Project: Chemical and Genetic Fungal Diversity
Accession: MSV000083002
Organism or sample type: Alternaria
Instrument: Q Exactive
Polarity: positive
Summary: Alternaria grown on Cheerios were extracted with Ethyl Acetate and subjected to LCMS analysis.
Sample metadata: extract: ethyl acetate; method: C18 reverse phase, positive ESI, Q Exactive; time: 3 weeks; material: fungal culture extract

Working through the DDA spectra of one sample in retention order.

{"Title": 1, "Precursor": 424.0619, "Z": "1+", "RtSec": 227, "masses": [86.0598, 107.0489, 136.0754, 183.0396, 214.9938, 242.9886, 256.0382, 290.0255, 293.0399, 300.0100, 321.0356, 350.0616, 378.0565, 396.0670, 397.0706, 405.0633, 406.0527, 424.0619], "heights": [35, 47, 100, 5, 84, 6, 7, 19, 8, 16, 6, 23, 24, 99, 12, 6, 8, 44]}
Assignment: Likely formula C17H17N3O6S2 ([M+H]+, ion C17H18N3O6S2+).
Annotated peaks: 424.0619 C17H18N3O6S2+ precursor; 406.0527 C17H16N3O5S2+ (loss of H2O); 396.0670 C16H18N3O5S2+ (loss of CO); 378.0565 C16H16N3O4S2+ (loss of CH2O2); 350.0616 C15H16N3O3S2+ (loss of C2H2O3); 321.0356 C14H13N2O3S2+ (loss of C3H5NO3); 300.0100 C10H10N3O4S2+ (loss of C7H8O2); 293.0399 C13H13N2O2S2+ (loss of C4H5NO4); 290.0255 C9H12N3O4S2+ (loss of C8H6O2); 256.0382 C9H10N3O4S+ (loss of C8H8O2S); 183.0396 C7H7N2O4+; 136.0754 C8H10NO+; 107.0489 C7H7O+; 86.0598 C4H8NO+

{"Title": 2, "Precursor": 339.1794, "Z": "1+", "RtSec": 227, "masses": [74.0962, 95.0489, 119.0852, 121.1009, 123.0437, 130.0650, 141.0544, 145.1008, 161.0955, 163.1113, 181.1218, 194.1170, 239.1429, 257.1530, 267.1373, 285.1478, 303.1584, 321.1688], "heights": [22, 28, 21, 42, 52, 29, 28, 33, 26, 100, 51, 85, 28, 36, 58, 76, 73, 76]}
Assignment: Likely formula C18H26O6 ([M+H]+, ion C18H27O6+).
Annotated peaks: 321.1688 C18H25O5+ (loss of H2O); 303.1584 C18H23O4+ (loss of 2 H2O); 285.1478 C18H21O3+ (loss of 3 H2O); 267.1373 C18H19O2+ (loss of H8O4); 257.1530 C17H21O2+ (loss of CH6O4); 239.1429 C17H19O+ (loss of CH8O5); 181.1218 C11H17O2+ (loss of C7H10O4); 163.1113 C11H15O+ (loss of C7H12O5); 161.0955 C11H13O+ (loss of C7H14O5); 145.1008 C11H13+ (loss of C7H14O6); 141.0544 C7H9O3+ (loss of C11H18O3); 123.0437 C7H7O2+; 121.1009 C9H13+; 119.0852 C9H11+; 95.0489 C6H7O+

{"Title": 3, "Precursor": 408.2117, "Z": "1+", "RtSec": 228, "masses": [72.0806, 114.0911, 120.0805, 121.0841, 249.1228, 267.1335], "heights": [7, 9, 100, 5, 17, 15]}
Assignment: Likely formula C20H29N3O6 ([M+H]+, ion C20H30N3O6+). Likely class: Polypeptides.
Candidates for C20H29N3O6 [M+H]+, with the chance of each: 0.15 CC(=O)NC(C(=O)NC(Cc1ccccc1)C(=O)NC(C(=O)O)C(C)O)C(C)C (in silico); 0.85 not listed
Annotated peaks: 267.1335 C13H19N2O4+ (loss of C7H11NO2); 249.1228 C13H17N2O3+ (loss of C7H13NO3); 120.0805 C8H10N+; 114.0911 C6H12NO+; 72.0806 C4H10N+

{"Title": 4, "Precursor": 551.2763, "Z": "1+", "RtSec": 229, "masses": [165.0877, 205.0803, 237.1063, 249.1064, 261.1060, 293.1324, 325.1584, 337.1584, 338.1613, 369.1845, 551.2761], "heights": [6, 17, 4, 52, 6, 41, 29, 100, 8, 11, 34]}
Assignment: No annotation.

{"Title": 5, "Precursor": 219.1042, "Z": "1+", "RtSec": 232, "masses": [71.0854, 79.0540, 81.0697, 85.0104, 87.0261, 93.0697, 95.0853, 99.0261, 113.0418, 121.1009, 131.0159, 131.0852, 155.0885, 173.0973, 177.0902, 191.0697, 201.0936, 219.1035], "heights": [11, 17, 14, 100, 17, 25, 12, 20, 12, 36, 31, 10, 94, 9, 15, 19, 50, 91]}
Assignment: The ion is C10H19O3S+.
Annotated peaks: 219.1035 C10H19O3S+ precursor; 201.0936 C10H17O2S+ (loss of H2O); 155.0885 C9H15S+ (loss of CH2O2 + H2O); 131.0852 C10H11+ (loss of H8O3S); 131.0159 C5H7O2S+ (loss of C5H12O); 121.1009 C9H13+ (loss of CH6O3S); 113.0418 C6H9S+ (loss of C4H10O3); 99.0261 C5H7S+ (loss of C5H12O3); 95.0853 C7H11+ (loss of C3H8O3S); 93.0697 C7H9+ (loss of C3H10O3S); 87.0261 C4H7S+ (loss of C6H12O3); 85.0104 C4H5S+ (loss of C6H14O3); 81.0697 C6H9+ (loss of C4H10O3S); 79.0540 C6H7+ (loss of C4H12O3S); 71.0854 C5H11+ (loss of C5H8O3S)

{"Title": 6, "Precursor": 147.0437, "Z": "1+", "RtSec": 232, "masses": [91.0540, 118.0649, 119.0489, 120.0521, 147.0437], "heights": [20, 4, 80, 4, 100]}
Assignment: The ion is C9H7O2+.
Annotated peaks: 147.0437 C9H7O2+ precursor; 119.0489 C8H7O+ (loss of CO); 91.0540 C7H7+ (loss of C2O2)

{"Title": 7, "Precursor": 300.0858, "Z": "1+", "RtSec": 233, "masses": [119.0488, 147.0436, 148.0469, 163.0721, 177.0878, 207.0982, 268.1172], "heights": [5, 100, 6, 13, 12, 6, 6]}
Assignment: The ion is C16H14NO5+. Likely class: Cinnamic acids and derivatives.
Annotated peaks: 147.0436 C9H7O2+ (loss of C7H7NO3); 119.0488 C8H7O+ (loss of C8H7NO4)

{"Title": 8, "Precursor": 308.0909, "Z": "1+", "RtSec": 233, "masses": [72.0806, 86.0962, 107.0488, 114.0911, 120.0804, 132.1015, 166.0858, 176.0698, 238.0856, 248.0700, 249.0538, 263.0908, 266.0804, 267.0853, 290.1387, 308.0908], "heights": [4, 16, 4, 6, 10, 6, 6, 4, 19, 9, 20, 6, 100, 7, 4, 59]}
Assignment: Likely formula C18H13NO4 ([M+H]+, ion C18H14NO4+).
Annotated peaks: 308.0908 C18H14NO4+ precursor; 266.0804 C16H12NO3+ (loss of C2H2O); 249.0538 C16H9O3+ (loss of C2H5NO); 248.0700 C16H10NO2+ (loss of C2H4O2); 238.0856 C15H12NO2+ (loss of C3H2O2); 176.0698 C10H10NO2+ (loss of C8H4O2); 107.0488 C7H7O+

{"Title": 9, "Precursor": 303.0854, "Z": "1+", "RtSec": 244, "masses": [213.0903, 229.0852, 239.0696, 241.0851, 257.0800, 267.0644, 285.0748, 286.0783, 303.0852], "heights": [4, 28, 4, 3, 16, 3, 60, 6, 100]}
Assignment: The ion is C16H15O6+.
Annotated peaks: 303.0852 C16H15O6+ precursor; 285.0748 C16H13O5+ (loss of H2O); 267.0644 C16H11O4+ (loss of 2 H2O); 257.0800 C15H13O4+ (loss of CH2O2); 241.0851 C15H13O3+ (loss of CH2O3); 239.0696 C15H11O3+ (loss of CH2O2 + H2O); 229.0852 C14H13O3+ (loss of C2H2O3); 213.0903 C14H13O2+ (loss of C2H2O4)

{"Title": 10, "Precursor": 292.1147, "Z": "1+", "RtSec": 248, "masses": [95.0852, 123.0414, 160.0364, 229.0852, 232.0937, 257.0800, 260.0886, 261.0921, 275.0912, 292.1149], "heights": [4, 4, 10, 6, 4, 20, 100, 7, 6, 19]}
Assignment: Likely formula C13H19NO5 ([M+Na]+, ion C13H19NNaO5+).
Annotated peaks: 292.1149 C13H19NNaO5+ precursor; 260.0886 C12H15NNaO4+ (loss of CH4O); 232.0937 C11H15NNaO3+ (loss of C2H4O2); 160.0364 C7H7NNaO2+ (loss of C6H12O3); 123.0414 C5H8NaO2+ (loss of C8H11NO3); 95.0852 C7H11+ (loss of C6H8NNaO5)

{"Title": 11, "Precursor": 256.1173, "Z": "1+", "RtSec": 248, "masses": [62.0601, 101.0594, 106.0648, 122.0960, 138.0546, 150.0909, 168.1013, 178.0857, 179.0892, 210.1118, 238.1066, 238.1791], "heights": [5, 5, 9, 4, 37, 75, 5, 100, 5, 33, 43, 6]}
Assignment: Likely formula C12H17NO5 ([M+H]+, ion C12H18NO5+).
Annotated peaks: 238.1066 C12H16NO4+ (loss of H2O); 210.1118 C11H16NO3+ (loss of CH2O2); 178.0857 C10H12NO2+ (loss of C2H6O3); 168.1013 C9H14NO2+ (loss of C3H4O3); 150.0909 C9H12NO+ (loss of C3H6O4); 138.0546 C7H8NO2+ (loss of C5H10O3); 122.0960 C8H12N+ (loss of C4H6O5); 106.0648 C7H8N+ (loss of C5H10O5); 101.0594 C5H9O2+ (loss of C7H9NO3); 62.0601 C2H8NO+ (loss of C10H10O4)

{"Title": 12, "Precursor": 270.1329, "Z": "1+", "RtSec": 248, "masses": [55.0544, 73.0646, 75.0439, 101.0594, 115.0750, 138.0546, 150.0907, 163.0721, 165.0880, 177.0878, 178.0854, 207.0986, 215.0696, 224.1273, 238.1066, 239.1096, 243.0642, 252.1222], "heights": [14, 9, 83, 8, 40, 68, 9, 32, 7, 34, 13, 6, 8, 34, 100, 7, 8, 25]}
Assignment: Likely formula C13H19NO5 ([M+H]+, ion C13H20NO5+).
Annotated peaks: 252.1222 C13H18NO4+ (loss of H2O); 238.1066 C12H16NO4+ (loss of CH4O); 224.1273 C12H18NO3+ (loss of CH2O2); 178.0854 C10H12NO2+ (loss of C3H8O3); 150.0907 C9H12NO+ (loss of C4H8O4); 138.0546 C7H8NO2+ (loss of C6H12O3); 115.0750 C6H11O2+ (loss of C7H9NO3); 101.0594 C5H9O2+ (loss of C8H11NO3); 75.0439 C3H7O2+ (loss of C10H13NO3); 73.0646 C4H9O+ (loss of C9H11NO4); 55.0544 C4H7+
